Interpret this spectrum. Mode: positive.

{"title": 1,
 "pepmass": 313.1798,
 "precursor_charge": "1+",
 "peak_list": [[107.086,172,"C8H11+"],[168.094,162],[169.100,201,"C13H13+ loss of C7H12O3"],[173.095,278,"C12H13O+ loss of C8H12O2"],[183.117,163,"C14H15+ loss of C6H10O3"],[187.112,232,"C13H15O+ loss of C7H10O2"],[197.096,202,"C14H13O+ loss of C6H12O2"],[209.132,131,"C16H17+ loss of C4H8O3"],[211.076,408,"C14H11O2+ loss of C6H14O"],[211.112,1000,"C15H15O+ loss of C5H10O2"],[212.116,134],[225.128,152,"C16H17O+ loss of C4H8O2"],[253.086,516],[267.173,761,"C19H23O+ loss of CH2O2"]]}
The ion is C20H25O3+. Estimated probability 0.91. Eluted at 256 s.

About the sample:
Organism or sample type: Mus musculus
Mass spectrometer: maXis
Preparation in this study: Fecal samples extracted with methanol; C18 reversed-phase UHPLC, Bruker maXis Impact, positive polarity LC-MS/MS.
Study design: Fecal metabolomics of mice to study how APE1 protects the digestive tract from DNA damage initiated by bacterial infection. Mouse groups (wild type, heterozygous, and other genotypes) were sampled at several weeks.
Extract: methanol
Material: feces
Method: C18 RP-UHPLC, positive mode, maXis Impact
Dataset: SEED Mouse Fecal
Repository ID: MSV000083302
